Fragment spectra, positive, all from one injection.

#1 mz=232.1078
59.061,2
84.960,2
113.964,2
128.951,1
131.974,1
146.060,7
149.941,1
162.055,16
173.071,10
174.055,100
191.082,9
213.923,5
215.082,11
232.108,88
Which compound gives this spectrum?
Fragment formulas: 215.082 C12H11N2O2+, 174.055 C10H8NO2+, 162.055 C9H8NO2+. Ion formula C12H14N3O2+; adduct and structure open. RT 4.3 min.

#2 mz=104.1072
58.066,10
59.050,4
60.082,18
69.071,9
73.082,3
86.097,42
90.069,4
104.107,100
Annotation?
Fragment formulas: 86.097 C5H12N+, 60.082 C3H10N+, 58.066 C3H8N+. Ion formula C5H14NO+; adduct and structure open. RT 5.0 min.

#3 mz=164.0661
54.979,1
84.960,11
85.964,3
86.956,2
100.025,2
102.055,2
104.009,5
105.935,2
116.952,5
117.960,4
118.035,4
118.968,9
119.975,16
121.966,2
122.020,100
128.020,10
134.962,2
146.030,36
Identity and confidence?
Unassigned. RT 5.0 min.

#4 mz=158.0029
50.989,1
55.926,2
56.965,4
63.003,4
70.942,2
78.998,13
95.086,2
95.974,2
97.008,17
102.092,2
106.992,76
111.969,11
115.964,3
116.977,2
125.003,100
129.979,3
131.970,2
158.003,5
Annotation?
Not annotated. RT 5.8 min.

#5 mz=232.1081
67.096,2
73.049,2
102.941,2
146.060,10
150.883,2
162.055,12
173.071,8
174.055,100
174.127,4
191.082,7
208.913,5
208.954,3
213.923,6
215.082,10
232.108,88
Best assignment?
Ion formula C12H14N3O2+; adduct and structure open. RT 5.9 min.

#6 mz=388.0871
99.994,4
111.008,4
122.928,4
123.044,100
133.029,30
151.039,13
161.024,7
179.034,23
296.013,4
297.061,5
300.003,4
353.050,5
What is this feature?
Ion formula C15H18NO11+; adduct and structure open. RT 6.2 min.

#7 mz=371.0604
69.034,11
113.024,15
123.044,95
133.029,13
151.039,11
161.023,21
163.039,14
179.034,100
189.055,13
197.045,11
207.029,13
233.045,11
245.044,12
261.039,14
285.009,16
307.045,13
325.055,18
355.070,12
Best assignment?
Fragment formulas: 179.034 C9H7O4+, 161.023 C9H5O3+, 123.044 C7H7O2+. Ion formula C15H15O11+; adduct and structure open. RT 6.2 min.

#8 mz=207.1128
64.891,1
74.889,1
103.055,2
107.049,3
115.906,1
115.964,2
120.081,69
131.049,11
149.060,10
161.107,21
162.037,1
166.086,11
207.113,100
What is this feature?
Assigned ions: 166.086 C9H12NO2+, 161.107 C10H13N2+, 131.049 C9H7O+, 120.081 C8H10N+. Ion C11H15N2O2+, likely [M+H]+ of C11H14N2O2; structure open. RT 6.5 min.
Structure candidates for C11H14N2O2 [M+H]+, most likely first: CC(=N)NC(Cc1ccccc1)C(=O)O (in silico): 0.20; other: 0.80

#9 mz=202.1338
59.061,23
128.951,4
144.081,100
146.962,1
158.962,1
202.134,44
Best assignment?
Assigned ions: 144.081 C10H10N+, 59.061 C2H7N2+. Ion formula C12H16N3+; adduct and structure open. RT 6.5 min.

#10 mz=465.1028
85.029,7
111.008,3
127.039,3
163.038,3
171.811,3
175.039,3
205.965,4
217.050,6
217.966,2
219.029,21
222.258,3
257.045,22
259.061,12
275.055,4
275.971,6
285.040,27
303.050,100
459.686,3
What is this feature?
Assigned ions: 303.050 C15H11O7+, 285.040 C15H9O6+, 257.045 C14H9O5+. Ion formula C21H21O12+; adduct and structure open. RT 6.7 min.

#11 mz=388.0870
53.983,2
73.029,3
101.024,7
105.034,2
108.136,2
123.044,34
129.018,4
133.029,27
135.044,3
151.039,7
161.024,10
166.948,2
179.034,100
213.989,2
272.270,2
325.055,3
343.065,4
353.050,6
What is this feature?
Main product ions: 179.034 C9H7O4+, 161.024 C9H5O3+, 151.039 C8H7O3+, 133.029 C8H5O2+, 123.044 C7H7O2+, 101.024 C4H5O3+. Ion C15H18NO11+, likely [M+NH4]+ of C15H14O11; structure open. RT 6.9 min.

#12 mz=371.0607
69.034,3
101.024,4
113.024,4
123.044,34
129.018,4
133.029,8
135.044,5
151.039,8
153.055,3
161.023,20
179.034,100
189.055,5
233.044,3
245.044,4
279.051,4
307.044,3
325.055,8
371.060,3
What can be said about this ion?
Main product ions: 179.034 C9H7O4+, 161.023 C9H5O3+, 151.039 C8H7O3+, 123.044 C7H7O2+. Ion formula C15H15O11+; adduct and structure open. RT 7.0 min.

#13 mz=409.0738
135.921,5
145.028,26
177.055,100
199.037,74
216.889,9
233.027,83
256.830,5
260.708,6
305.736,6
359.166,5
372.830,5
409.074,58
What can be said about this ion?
Fragments: 233.027 C6H10NaO8+, 199.037 C10H8NaO3+, 177.055 C10H9O3+, 145.028 C9H5O2+. O-Feruloylgalactaric acid, COc1cc(C=CC(=O)OC(C(=O)O)C(O)C(O)C(O)C(=O)O)ccc1O or a close isomer (C16H18O11, [M+Na]+). Likely class: Organooxygen compounds. RT 7.1 min.
Structure candidates for C16H18O11 [M+Na]+, most likely first: O-Feruloylgalactaric acid, COc1cc(C=CC(=O)OC(C(=O)O)C(O)C(O)C(O)C(=O)O)ccc1O: 0.41; other: 0.59

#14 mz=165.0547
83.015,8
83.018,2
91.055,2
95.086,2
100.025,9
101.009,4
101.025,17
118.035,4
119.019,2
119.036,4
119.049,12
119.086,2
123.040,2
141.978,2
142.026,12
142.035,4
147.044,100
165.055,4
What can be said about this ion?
Main product ions: 147.044 C9H7O2+, 119.049 C8H7O+. Ion formula C9H9O3+; adduct and structure open. RT 7.4 min.

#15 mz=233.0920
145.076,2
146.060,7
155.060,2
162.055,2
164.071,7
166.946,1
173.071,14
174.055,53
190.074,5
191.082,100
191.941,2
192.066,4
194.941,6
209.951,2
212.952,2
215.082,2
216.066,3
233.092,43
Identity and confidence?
Assigned ions: 191.082 C10H11N2O2+, 174.055 C10H8NO2+, 173.071 C10H9N2O+. Ion C12H13N2O3+, likely [M+H]+ of C12H12N2O3; structure open. RT 7.6 min.

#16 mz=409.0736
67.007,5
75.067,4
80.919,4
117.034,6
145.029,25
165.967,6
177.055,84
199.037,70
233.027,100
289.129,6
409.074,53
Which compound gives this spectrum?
Fragments: 233.027 C6H10NaO8+, 177.055 C10H9O3+. O-Feruloylgalactaric acid, COc1cc(C=CC(=O)OC(C(=O)O)C(O)C(O)C(O)C(=O)O)ccc1O or a close isomer (C16H18O11, [M+Na]+). Likely class: Organooxygen compounds. RT 7.8 min.
Structure candidates for C16H18O11 [M+Na]+, most likely first: O-Feruloylgalactaric acid, COc1cc(C=CC(=O)OC(C(=O)O)C(O)C(O)C(O)C(=O)O)ccc1O: 0.48; other: 0.52

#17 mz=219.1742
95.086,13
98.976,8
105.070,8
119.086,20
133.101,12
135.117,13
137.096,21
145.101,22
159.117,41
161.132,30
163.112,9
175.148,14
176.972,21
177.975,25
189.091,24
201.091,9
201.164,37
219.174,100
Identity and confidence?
Fragments: 201.164 C15H21+, 159.117 C12H15+. Ion formula C15H23O+; adduct and structure open. RT 8.1 min.
Structure candidates, most likely first: 5-hydroxyculmorin, CC1(C)C(O)CCC2(C)C3C(O)CC2(C)C(O)C31 as [M+H-2H2O]+: 0.14; Buddledin C, C=C1CCC=C(C)C(=O)CC2C1CC2(C)C as [M+H]+: 0.05; other: 0.81

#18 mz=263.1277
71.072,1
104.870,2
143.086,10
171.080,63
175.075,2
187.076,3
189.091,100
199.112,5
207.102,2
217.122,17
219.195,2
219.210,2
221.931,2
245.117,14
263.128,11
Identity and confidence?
Fragments: 245.117 C15H17O3+, 217.122 C14H17O2+, 189.091 C12H13O2+, 171.080 C12H11O+. Ion formula C15H19O4+; adduct and structure open. RT 8.1 min.

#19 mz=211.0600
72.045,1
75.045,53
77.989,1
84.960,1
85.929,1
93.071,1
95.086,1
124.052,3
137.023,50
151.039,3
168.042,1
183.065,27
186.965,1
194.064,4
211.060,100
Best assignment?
Main product ions: 183.065 C9H11O4+, 151.039 C8H7O3+, 137.023 C7H5O3+, 75.045 C3H7O2+. Best ion formula, uncertain: C10H11O5+. RT 8.4 min.

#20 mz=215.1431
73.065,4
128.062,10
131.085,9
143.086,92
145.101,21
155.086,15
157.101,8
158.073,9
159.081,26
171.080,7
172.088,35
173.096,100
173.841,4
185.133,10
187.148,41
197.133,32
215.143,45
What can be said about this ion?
Assigned ions: 197.133 C15H17+, 187.148 C14H19+, 173.096 C12H13O+, 143.086 C11H11+. Ion formula C15H19O+; adduct and structure open. RT 8.5 min.

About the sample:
Sample origin: Gossypium
Instrument: Q Exactive
Preparation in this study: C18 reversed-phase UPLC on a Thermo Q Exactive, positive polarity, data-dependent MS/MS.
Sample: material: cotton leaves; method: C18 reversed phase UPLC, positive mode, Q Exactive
Title: Massive Cotton pos gutcontent faeces
Accession: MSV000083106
